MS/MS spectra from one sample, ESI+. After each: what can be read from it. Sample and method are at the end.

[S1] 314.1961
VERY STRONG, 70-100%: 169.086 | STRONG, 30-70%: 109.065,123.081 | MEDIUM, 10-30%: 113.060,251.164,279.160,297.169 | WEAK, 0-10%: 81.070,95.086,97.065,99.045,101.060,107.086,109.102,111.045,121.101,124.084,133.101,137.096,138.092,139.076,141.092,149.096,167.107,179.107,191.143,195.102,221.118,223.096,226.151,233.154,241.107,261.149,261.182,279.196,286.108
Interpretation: Composition C16H28NO5+; not identified further. Eluted at 479 s.
Annotated peaks: 81.070 = C6H9+; 95.086 = C7H11+; 97.065 = C6H9O+; 99.045 = C5H7O2+; 101.060 = C5H9O2+; 107.086 = C8H11+; 109.065 = C7H9O+; 109.102 = C8H13+; 111.045 = C6H7O2+; 113.060 = C6H9O2+; 141.092 = C8H13O2+; 149.096 = C10H13O+; 167.107 = C10H15O2+; 169.086 = C9H13O3+; 179.107 = C11H15O2+; 191.143 = C13H19O+; 195.102 = C11H15O3+; 221.118 = C13H17O3+ (loss of C3H11NO2); 233.154 = C15H21O2+ (loss of CH7NO3); 241.107 = C12H17O5+ (loss of C4H11N); 251.164 = C15H23O3+ (loss of CH5NO2); 261.149 = C16H21O3+ (loss of 2 H2O + NH3); 279.160 = C16H23O4+ (loss of H2O + NH3); 297.169 = C16H25O5+ (loss of NH3)

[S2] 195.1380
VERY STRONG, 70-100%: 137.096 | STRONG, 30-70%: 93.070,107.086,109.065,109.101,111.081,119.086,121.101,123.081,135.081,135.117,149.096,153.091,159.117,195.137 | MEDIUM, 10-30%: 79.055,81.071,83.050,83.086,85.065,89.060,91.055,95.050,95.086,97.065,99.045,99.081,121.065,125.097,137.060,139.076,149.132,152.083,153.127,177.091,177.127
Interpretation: Composition C12H19O2+; not identified further. Eluted at 481 s.
Annotated peaks: 79.055 = C6H7+; 81.071 = C6H9+; 83.050 = C5H7O+; 83.086 = C6H11+; 85.065 = C5H9O+; 91.055 = C7H7+; 93.070 = C7H9+; 95.050 = C6H7O+; 95.086 = C7H11+; 97.065 = C6H9O+ (loss of C6H10O); 99.045 = C5H7O2+ (loss of C7H12); 99.081 = C6H11O+ (loss of C6H8O); 107.086 = C8H11+ (loss of C4H8O2); 109.065 = C7H9O+ (loss of C5H10O); 109.101 = C8H13+ (loss of C4H6O2); 111.081 = C7H11O+ (loss of C5H8O); 119.086 = C9H11+ (loss of C3H8O2); 121.065 = C8H9O+ (loss of C4H10O); 125.097 = C8H13O+ (loss of C4H6O); 135.081 = C9H11O+ (loss of C3H8O); 135.117 = C10H15+ (loss of C2H4O2); 137.060 = C8H9O2+ (loss of C4H10); 149.096 = C10H13O+ (loss of C2H6O); 149.132 = C11H17+ (loss of CH2O2); 152.083 = C9H12O2+•; 153.091 = C9H13O2+ (loss of C3H6); 159.117 = C12H15+ (loss of 2 H2O); 177.127 = C12H17O+ (loss of H2O); 195.137 = precursor

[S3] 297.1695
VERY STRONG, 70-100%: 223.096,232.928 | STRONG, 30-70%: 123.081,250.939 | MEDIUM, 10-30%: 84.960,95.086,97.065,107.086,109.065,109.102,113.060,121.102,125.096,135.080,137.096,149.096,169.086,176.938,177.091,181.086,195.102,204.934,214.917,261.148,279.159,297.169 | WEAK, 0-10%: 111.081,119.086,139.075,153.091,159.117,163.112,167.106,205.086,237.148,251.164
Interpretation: Composition C16H25O5+; not identified further. Eluted at 482 s.
Annotated peaks: 95.086 = C7H11+; 97.065 = C6H9O+; 107.086 = C8H11+; 109.065 = C7H9O+; 109.102 = C8H13+; 111.081 = C7H11O+; 113.060 = C6H9O2+; 119.086 = C9H11+; 125.096 = C8H13O+; 135.080 = C9H11O+; 149.096 = C10H13O+; 153.091 = C9H13O2+; 159.117 = C12H15+; 163.112 = C11H15O+; 167.106 = C10H15O2+; 169.086 = C9H13O3+; 177.091 = C11H13O2+; 181.086 = C10H13O3+; 195.102 = C11H15O3+; 223.096 = C12H15O4+ (loss of C4H10O); 237.148 = C14H21O3+ (loss of C2H4O2); 251.164 = C15H23O3+ (loss of CH2O2); 261.148 = C16H21O3+ (loss of 2 H2O); 279.159 = C16H23O4+ (loss of H2O); 297.169 = precursor

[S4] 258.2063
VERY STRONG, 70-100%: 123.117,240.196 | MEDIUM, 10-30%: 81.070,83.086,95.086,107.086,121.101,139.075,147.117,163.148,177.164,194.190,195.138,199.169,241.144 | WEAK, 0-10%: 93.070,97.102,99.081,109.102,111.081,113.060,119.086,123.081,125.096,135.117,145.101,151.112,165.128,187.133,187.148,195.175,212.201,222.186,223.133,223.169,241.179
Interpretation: C14H28NO3+; most likely C14H27NO3 as [M+H]+. No structure assigned. Class: Fatty Acyls. Eluted at 483 s.
Candidates for C14H27NO3 [M+H]+, with the chance of each: 0.12 14-amino-14-oxotetradecanoic acid, NC(=O)CCCCCCCCCCCCC(=O)O (in silico); 0.06 14-amino-7-oxotetradecanoic acid, NCCCCCCCC(=O)CCCCCC(=O)O; 0.82 something else
Annotated peaks: 81.070 = C6H9+; 83.086 = C6H11+; 93.070 = C7H9+; 95.086 = C7H11+; 97.102 = C7H13+; 99.081 = C6H11O+; 107.086 = C8H11+; 109.102 = C8H13+; 111.081 = C7H11O+; 113.060 = C6H9O2+; 119.086 = C9H11+; 123.117 = C9H15+; 125.096 = C8H13O+; 135.117 = C10H15+; 145.101 = C11H13+; 147.117 = C11H15+; 163.148 = C12H19+ (loss of C2H9NO3); 165.128 = C11H17O+ (loss of C3H11NO2); 177.164 = C13H21+ (loss of CH7NO3); 187.133 = C10H19O3+ (loss of C4H9N); 187.148 = C14H19+ (loss of H9NO3); 194.190 = C13H24N+ (loss of CH2O2 + H2O); 195.138 = C12H19O2+ (loss of C2H9NO); 195.175 = C13H23O+ (loss of CH5NO2); 199.169 = C12H23O2+ (loss of C2H5NO); 212.201 = C13H26NO+ (loss of CH2O2); 222.186 = C14H24NO+ (loss of 2 H2O); 223.169 = C14H23O2+ (loss of H2O + NH3); 240.196 = C14H26NO2+ (loss of H2O)

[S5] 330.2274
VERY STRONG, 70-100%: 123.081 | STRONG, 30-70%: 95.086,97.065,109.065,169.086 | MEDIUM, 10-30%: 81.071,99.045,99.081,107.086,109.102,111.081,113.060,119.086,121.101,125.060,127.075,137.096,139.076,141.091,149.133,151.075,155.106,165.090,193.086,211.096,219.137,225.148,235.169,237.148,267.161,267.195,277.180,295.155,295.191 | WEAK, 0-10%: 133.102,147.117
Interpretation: C17H32NO5+; most likely C17H28O5 as [M+NH4]+. No structure assigned. Eluted at 487 s.
Annotated peaks: 81.071 = C6H9+; 95.086 = C7H11+; 97.065 = C6H9O+; 99.045 = C5H7O2+; 99.081 = C6H11O+; 107.086 = C8H11+; 109.065 = C7H9O+; 109.102 = C8H13+; 111.081 = C7H11O+; 113.060 = C6H9O2+; 119.086 = C9H11+; 125.060 = C7H9O2+; 127.075 = C7H11O2+; 133.102 = C10H13+; 141.091 = C8H13O2+; 147.117 = C11H15+; 149.133 = C11H17+; 151.075 = C9H11O2+; 155.106 = C9H15O2+; 169.086 = C9H13O3+; 225.148 = C13H21O3+; 235.169 = C15H23O2+ (loss of C2H9NO3); 267.161 = C15H23O4+ (loss of C2H9NO); 267.195 = C16H27O3+ (loss of CH5NO2); 277.180 = C17H25O3+ (loss of 2 H2O + NH3); 295.191 = C17H27O4+ (loss of H2O + NH3)

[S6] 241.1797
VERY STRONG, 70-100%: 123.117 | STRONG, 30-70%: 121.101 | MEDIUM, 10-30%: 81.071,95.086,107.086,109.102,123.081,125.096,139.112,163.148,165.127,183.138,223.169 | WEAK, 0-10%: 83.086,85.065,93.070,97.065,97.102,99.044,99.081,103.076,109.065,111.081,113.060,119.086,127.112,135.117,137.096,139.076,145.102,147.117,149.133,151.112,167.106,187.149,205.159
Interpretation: C14H25O3+; most likely C14H24O3 as [M+H]+. No structure assigned. Eluted at 488 s.
Annotated peaks: 81.071 = C6H9+; 83.086 = C6H11+; 85.065 = C5H9O+; 93.070 = C7H9+; 95.086 = C7H11+; 97.065 = C6H9O+; 97.102 = C7H13+; 99.044 = C5H7O2+; 99.081 = C6H11O+; 103.076 = C5H11O2+; 107.086 = C8H11+; 109.065 = C7H9O+; 109.102 = C8H13+; 111.081 = C7H11O+; 113.060 = C6H9O2+; 119.086 = C9H11+; 123.117 = C9H15+; 125.096 = C8H13O+; 127.112 = C8H15O+; 135.117 = C10H15+; 139.112 = C9H15O+; 145.102 = C11H13+ (loss of C3H12O3); 147.117 = C11H15+ (loss of C3H10O3); 149.133 = C11H17+ (loss of C3H8O3); 151.112 = C10H15O+ (loss of C4H10O2); 163.148 = C12H19+ (loss of C2H6O3); 165.127 = C11H17O+ (loss of C3H8O2); 167.106 = C10H15O2+ (loss of C4H10O); 183.138 = C11H19O2+ (loss of C3H6O); 187.149 = C14H19+ (loss of 3 H2O); 205.159 = C14H21O+ (loss of 2 H2O); 223.169 = C14H23O2+ (loss of H2O)

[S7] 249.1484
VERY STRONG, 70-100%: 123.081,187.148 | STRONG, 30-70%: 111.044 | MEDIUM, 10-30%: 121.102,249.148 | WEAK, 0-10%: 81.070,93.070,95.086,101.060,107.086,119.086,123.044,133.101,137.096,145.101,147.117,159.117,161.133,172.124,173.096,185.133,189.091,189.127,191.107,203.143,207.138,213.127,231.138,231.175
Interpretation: Composition C15H21O3+; not identified further. Eluted at 490 s.
Annotated peaks: 101.060 = C5H9O2+; 107.086 = C8H11+; 111.044 = C6H7O2+; 123.044 = C7H7O2+; 133.101 = C10H13+; 145.101 = C11H13+; 147.117 = C11H15+; 161.133 = C12H17+ (loss of C3H4O3); 185.133 = C14H17+ (loss of CH2O2 + H2O); 187.148 = C14H19+ (loss of CH2O3); 189.127 = C13H17O+ (loss of C2H4O2); 207.138 = C13H19O2+ (loss of C2H2O); 231.138 = C15H19O2+ (loss of H2O); 249.148 = precursor

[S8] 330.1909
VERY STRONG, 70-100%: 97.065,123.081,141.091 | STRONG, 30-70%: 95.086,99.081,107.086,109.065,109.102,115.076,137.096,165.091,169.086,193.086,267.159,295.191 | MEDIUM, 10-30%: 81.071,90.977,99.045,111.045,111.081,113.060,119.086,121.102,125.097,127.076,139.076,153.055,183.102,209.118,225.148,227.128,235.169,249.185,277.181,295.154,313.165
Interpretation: C16H28NO6+; most likely C16H24O6 as [M+NH4]+. No structure assigned. Eluted at 490 s.
Annotated peaks: 81.071 = C6H9+; 95.086 = C7H11+; 97.065 = C6H9O+; 99.045 = C5H7O2+; 99.081 = C6H11O+; 107.086 = C8H11+; 109.065 = C7H9O+; 109.102 = C8H13+; 111.045 = C6H7O2+; 111.081 = C7H11O+; 113.060 = C6H9O2+; 115.076 = C6H11O2+; 119.086 = C9H11+; 125.097 = C8H13O+; 127.076 = C7H11O2+; 141.091 = C8H13O2+; 153.055 = C8H9O3+; 165.091 = C10H13O2+; 169.086 = C9H13O3+; 183.102 = C10H15O3+; 209.118 = C12H17O3+; 225.148 = C13H21O3+; 227.128 = C12H19O4+; 235.169 = C15H23O2+ (loss of CH5NO4); 267.159 = C15H23O4+ (loss of CH5NO2); 295.154 = C16H23O5+ (loss of H2O + NH3); 313.165 = C16H25O6+ (loss of NH3)

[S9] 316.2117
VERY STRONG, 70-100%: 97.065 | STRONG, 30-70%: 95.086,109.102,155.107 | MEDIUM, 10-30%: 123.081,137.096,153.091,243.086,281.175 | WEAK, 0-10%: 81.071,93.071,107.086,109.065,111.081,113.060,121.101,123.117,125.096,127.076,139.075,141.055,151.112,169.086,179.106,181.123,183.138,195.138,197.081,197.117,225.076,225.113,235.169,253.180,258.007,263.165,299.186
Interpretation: Composition C16H30NO5+; not identified further. Eluted at 490 s.
Annotated peaks: 81.071 = C6H9+; 93.071 = C7H9+; 95.086 = C7H11+; 97.065 = C6H9O+; 109.065 = C7H9O+; 109.102 = C8H13+; 111.081 = C7H11O+; 113.060 = C6H9O2+; 123.117 = C9H15+; 125.096 = C8H13O+; 127.076 = C7H11O2+; 141.055 = C7H9O3+; 151.112 = C10H15O+; 153.091 = C9H13O2+; 155.107 = C9H15O2+; 169.086 = C9H13O3+; 181.123 = C11H17O2+; 183.138 = C11H19O2+; 195.138 = C12H19O2+; 197.117 = C11H17O3+; 235.169 = C15H23O2+ (loss of CH7NO3); 253.180 = C15H25O3+ (loss of CH5NO2); 263.165 = C16H23O3+ (loss of 2 H2O + NH3); 281.175 = C16H25O4+ (loss of H2O + NH3); 299.186 = C16H27O5+ (loss of NH3)

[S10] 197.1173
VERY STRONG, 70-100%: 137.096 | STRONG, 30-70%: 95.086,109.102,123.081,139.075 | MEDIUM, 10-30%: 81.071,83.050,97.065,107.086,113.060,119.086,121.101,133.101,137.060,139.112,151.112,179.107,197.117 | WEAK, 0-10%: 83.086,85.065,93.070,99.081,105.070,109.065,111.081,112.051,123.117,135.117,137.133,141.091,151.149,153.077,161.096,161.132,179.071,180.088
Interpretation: Composition C11H17O3+; not identified further. Eluted at 491 s.
Annotated peaks: 81.071 = C6H9+; 83.050 = C5H7O+; 83.086 = C6H11+; 85.065 = C5H9O+; 93.070 = C7H9+; 95.086 = C7H11+; 97.065 = C6H9O+; 99.081 = C6H11O+ (loss of C5H6O2); 105.070 = C8H9+ (loss of C3H8O3); 107.086 = C8H11+ (loss of C3H6O3); 109.065 = C7H9O+ (loss of C4H8O2); 109.102 = C8H13+ (loss of C3H4O3); 111.081 = C7H11O+ (loss of C4H6O2); 113.060 = C6H9O2+ (loss of C5H8O); 119.086 = C9H11+ (loss of C2H6O3); 123.117 = C9H15+ (loss of C2H2O3); 133.101 = C10H13+ (loss of CH2O2 + H2O); 135.117 = C10H15+ (loss of CH2O3); 137.060 = C8H9O2+ (loss of C3H8O); 139.112 = C9H15O+ (loss of C2H2O2); 141.091 = C8H13O2+ (loss of C3H4O); 151.112 = C10H15O+ (loss of CH2O2); 161.096 = C11H13O+ (loss of 2 H2O); 179.107 = C11H15O2+ (loss of H2O); 197.117 = precursor

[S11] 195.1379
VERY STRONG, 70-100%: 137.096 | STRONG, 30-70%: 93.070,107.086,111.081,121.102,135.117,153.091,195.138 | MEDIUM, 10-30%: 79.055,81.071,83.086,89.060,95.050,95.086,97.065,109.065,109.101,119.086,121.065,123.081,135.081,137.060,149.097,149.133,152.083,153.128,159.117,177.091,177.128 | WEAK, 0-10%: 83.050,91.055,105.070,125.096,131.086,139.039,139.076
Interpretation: Composition C12H19O2+; not identified further. Eluted at 491 s.
Annotated peaks: 79.055 = C6H7+; 81.071 = C6H9+; 83.050 = C5H7O+; 83.086 = C6H11+; 91.055 = C7H7+; 93.070 = C7H9+; 95.050 = C6H7O+; 95.086 = C7H11+; 97.065 = C6H9O+ (loss of C6H10O); 105.070 = C8H9+ (loss of C4H10O2); 107.086 = C8H11+ (loss of C4H8O2); 109.065 = C7H9O+ (loss of C5H10O); 109.101 = C8H13+ (loss of C4H6O2); 111.081 = C7H11O+ (loss of C5H8O); 119.086 = C9H11+ (loss of C3H8O2); 121.065 = C8H9O+ (loss of C4H10O); 125.096 = C8H13O+ (loss of C4H6O); 131.086 = C10H11+ (loss of C2H8O2); 135.081 = C9H11O+ (loss of C3H8O); 135.117 = C10H15+ (loss of C2H4O2); 137.060 = C8H9O2+ (loss of C4H10); 149.097 = C10H13O+ (loss of C2H6O); 149.133 = C11H17+ (loss of CH2O2); 152.083 = C9H12O2+•; 153.091 = C9H13O2+ (loss of C3H6); 153.128 = C10H17O+ (loss of C2H2O); 159.117 = C12H15+ (loss of 2 H2O); 177.128 = C12H17O+ (loss of H2O); 195.138 = precursor

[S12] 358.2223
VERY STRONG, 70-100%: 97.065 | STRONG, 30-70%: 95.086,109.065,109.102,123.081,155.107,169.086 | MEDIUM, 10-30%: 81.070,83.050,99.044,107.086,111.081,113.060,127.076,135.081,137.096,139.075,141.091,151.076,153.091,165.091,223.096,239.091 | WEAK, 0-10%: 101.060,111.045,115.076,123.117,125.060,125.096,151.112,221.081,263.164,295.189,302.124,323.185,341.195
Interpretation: Tentative composition C18H32NO6+. Eluted at 491 s.
Annotated peaks: 81.070 = C6H9+; 83.050 = C5H7O+; 95.086 = C7H11+; 97.065 = C6H9O+; 99.044 = C5H7O2+; 101.060 = C5H9O2+; 107.086 = C8H11+; 109.065 = C7H9O+; 109.102 = C8H13+; 111.045 = C6H7O2+; 111.081 = C7H11O+; 113.060 = C6H9O2+; 115.076 = C6H11O2+; 123.117 = C9H15+; 125.060 = C7H9O2+; 125.096 = C8H13O+; 127.076 = C7H11O2+; 135.081 = C9H11O+; 141.091 = C8H13O2+; 151.076 = C9H11O2+; 151.112 = C10H15O+; 153.091 = C9H13O2+; 155.107 = C9H15O2+; 165.091 = C10H13O2+; 169.086 = C9H13O3+; 263.164 = C16H23O3+ (loss of C2H9NO3)

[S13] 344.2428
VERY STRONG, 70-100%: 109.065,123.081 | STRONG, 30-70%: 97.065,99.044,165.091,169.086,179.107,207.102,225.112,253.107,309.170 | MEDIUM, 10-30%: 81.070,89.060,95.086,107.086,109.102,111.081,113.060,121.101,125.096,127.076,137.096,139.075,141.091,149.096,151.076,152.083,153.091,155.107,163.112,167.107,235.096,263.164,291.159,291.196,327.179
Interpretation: C18H34NO5+; most likely C18H30O5 as [M+NH4]+. No structure assigned. Eluted at 492 s.
Annotated peaks: 81.070 = C6H9+; 95.086 = C7H11+; 97.065 = C6H9O+; 99.044 = C5H7O2+; 107.086 = C8H11+; 109.065 = C7H9O+; 109.102 = C8H13+; 111.081 = C7H11O+; 113.060 = C6H9O2+; 125.096 = C8H13O+; 127.076 = C7H11O2+; 141.091 = C8H13O2+; 149.096 = C10H13O+; 151.076 = C9H11O2+; 152.083 = C9H12O2+•; 153.091 = C9H13O2+; 155.107 = C9H15O2+; 163.112 = C11H15O+; 165.091 = C10H13O2+; 167.107 = C10H15O2+; 169.086 = C9H13O3+; 179.107 = C11H15O2+; 263.164 = C16H23O3+ (loss of C2H11NO2); 291.196 = C18H27O3+ (loss of 2 H2O + NH3)

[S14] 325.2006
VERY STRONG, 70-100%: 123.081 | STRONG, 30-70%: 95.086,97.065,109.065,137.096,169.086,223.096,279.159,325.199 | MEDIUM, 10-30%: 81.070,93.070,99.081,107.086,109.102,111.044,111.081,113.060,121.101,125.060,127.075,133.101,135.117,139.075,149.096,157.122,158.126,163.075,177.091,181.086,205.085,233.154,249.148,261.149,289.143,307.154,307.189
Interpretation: Composition C18H29O5+; not identified further. Eluted at 493 s.
Annotated peaks: 81.070 = C6H9+; 93.070 = C7H9+; 95.086 = C7H11+; 97.065 = C6H9O+; 99.081 = C6H11O+; 107.086 = C8H11+; 109.065 = C7H9O+; 109.102 = C8H13+; 111.044 = C6H7O2+; 111.081 = C7H11O+; 113.060 = C6H9O2+; 125.060 = C7H9O2+; 127.075 = C7H11O2+; 133.101 = C10H13+; 135.117 = C10H15+; 149.096 = C10H13O+; 157.122 = C9H17O2+; 163.075 = C10H11O2+; 169.086 = C9H13O3+; 177.091 = C11H13O2+; 181.086 = C10H13O3+; 223.096 = C12H15O4+; 233.154 = C15H21O2+ (loss of C3H8O3); 249.148 = C15H21O3+ (loss of C3H8O2); 261.149 = C16H21O3+ (loss of C2H8O2); 279.159 = C16H23O4+ (loss of C2H6O); 325.199 = precursor

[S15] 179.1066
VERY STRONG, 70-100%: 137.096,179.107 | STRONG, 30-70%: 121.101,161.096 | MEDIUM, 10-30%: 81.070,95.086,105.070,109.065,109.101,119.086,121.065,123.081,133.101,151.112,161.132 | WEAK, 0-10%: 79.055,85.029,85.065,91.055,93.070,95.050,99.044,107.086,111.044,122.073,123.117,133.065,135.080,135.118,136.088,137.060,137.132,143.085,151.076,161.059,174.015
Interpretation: Composition C11H15O2+; not identified further. Class: Organooxygen compounds. Eluted at 494 s.
Annotated peaks: 81.070 = C6H9+ (loss of C5H6O2); 85.029 = C4H5O2+ (loss of C7H10); 91.055 = C7H7+ (loss of C4H8O2); 93.070 = C7H9+ (loss of C4H6O2); 95.050 = C6H7O+ (loss of C5H8O); 95.086 = C7H11+ (loss of C4H4O2); 99.044 = C5H7O2+ (loss of C6H8); 105.070 = C8H9+ (loss of C3H6O2); 107.086 = C8H11+ (loss of C3H4O2); 109.065 = C7H9O+ (loss of C4H6O); 109.101 = C8H13+ (loss of C3H2O2); 111.044 = C6H7O2+ (loss of C5H8); 119.086 = C9H11+ (loss of C2H4O2); 121.065 = C8H9O+ (loss of C3H6O); 123.117 = C9H15+ (loss of C2O2); 133.101 = C10H13+ (loss of CH2O2); 135.118 = C10H15+ (loss of CO2); 137.060 = C8H9O2+ (loss of C3H6); 143.085 = C11H11+ (loss of 2 H2O); 151.076 = C9H11O2+ (loss of C2H4); 151.112 = C10H15O+ (loss of CO); 161.096 = C11H13O+ (loss of H2O); 179.107 = precursor

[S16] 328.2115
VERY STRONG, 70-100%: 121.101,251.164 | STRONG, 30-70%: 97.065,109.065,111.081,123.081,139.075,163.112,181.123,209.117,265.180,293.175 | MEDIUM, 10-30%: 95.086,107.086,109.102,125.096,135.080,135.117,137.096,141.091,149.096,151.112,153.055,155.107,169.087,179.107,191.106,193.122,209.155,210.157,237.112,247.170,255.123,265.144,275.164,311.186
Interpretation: Composition C17H30NO5+; not identified further. Eluted at 494 s.
Annotated peaks: 95.086 = C7H11+; 97.065 = C6H9O+; 107.086 = C8H11+; 109.065 = C7H9O+; 109.102 = C8H13+; 111.081 = C7H11O+; 125.096 = C8H13O+; 135.080 = C9H11O+; 135.117 = C10H15+; 141.091 = C8H13O2+; 149.096 = C10H13O+; 151.112 = C10H15O+; 153.055 = C8H9O3+; 155.107 = C9H15O2+; 163.112 = C11H15O+; 169.087 = C9H13O3+; 179.107 = C11H15O2+; 181.123 = C11H17O2+; 193.122 = C12H17O2+; 209.117 = C12H17O3+; 209.155 = C13H21O2+; 247.170 = C16H23O2+ (loss of CH7NO3); 251.164 = C15H23O3+ (loss of C2H7NO2); 255.123 = C13H19O5+ (loss of C4H11N); 265.144 = C15H21O4+ (loss of C2H9NO); 265.180 = C16H25O3+ (loss of CH5NO2); 275.164 = C17H23O3+ (loss of 2 H2O + NH3); 293.175 = C17H25O4+ (loss of H2O + NH3); 311.186 = C17H27O5+ (loss of NH3)

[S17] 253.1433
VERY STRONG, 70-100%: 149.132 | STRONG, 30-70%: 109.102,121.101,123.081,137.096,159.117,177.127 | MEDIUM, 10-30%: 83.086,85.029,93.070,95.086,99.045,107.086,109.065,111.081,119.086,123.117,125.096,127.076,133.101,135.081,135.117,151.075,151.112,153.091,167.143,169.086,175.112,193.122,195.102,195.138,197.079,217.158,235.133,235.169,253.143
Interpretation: Composition C14H21O4+; not identified further. Eluted at 495 s.
Annotated peaks: 83.086 = C6H11+; 85.029 = C4H5O2+; 93.070 = C7H9+; 95.086 = C7H11+; 99.045 = C5H7O2+; 107.086 = C8H11+; 109.065 = C7H9O+; 109.102 = C8H13+; 111.081 = C7H11O+; 119.086 = C9H11+; 123.117 = C9H15+; 125.096 = C8H13O+; 127.076 = C7H11O2+; 133.101 = C10H13+; 135.081 = C9H11O+; 135.117 = C10H15+; 149.132 = C11H17+; 151.075 = C9H11O2+; 151.112 = C10H15O+; 153.091 = C9H13O2+; 159.117 = C12H15+ (loss of C2H6O4); 167.143 = C11H19O+ (loss of C3H2O3); 169.086 = C9H13O3+ (loss of C5H8O); 175.112 = C12H15O+ (loss of C2H6O3); 177.127 = C12H17O+ (loss of C2H4O3); 193.122 = C12H17O2+ (loss of C2H4O2); 195.102 = C11H15O3+ (loss of C3H6O); 195.138 = C12H19O2+ (loss of C2H2O2); 235.133 = C14H19O3+ (loss of H2O); 253.143 = precursor

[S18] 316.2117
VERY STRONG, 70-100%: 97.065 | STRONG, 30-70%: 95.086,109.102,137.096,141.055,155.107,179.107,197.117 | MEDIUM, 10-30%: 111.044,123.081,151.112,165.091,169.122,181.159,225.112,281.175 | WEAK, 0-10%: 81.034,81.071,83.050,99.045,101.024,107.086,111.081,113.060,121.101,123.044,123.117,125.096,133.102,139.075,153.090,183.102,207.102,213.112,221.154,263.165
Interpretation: C16H30NO5+; most likely C16H26O5 as [M+NH4]+. No structure assigned. Eluted at 496 s.
Annotated peaks: 81.034 = C5H5O+; 81.071 = C6H9+; 83.050 = C5H7O+; 95.086 = C7H11+; 97.065 = C6H9O+; 99.045 = C5H7O2+; 101.024 = C4H5O3+; 107.086 = C8H11+; 109.102 = C8H13+; 111.044 = C6H7O2+; 111.081 = C7H11O+; 113.060 = C6H9O2+; 123.044 = C7H7O2+; 123.117 = C9H15+; 125.096 = C8H13O+; 133.102 = C10H13+; 141.055 = C7H9O3+; 151.112 = C10H15O+; 155.107 = C9H15O2+; 165.091 = C10H13O2+; 169.122 = C10H17O2+; 181.159 = C12H21O+; 183.102 = C10H15O3+; 197.117 = C11H17O3+; 213.112 = C11H17O4+; 221.154 = C14H21O2+ (loss of C2H9NO3); 263.165 = C16H23O3+ (loss of 2 H2O + NH3); 281.175 = C16H25O4+ (loss of H2O + NH3)

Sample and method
MS platform: Q Exactive
This injection: method: IODA acquisition, positive mode; run type: blank
Data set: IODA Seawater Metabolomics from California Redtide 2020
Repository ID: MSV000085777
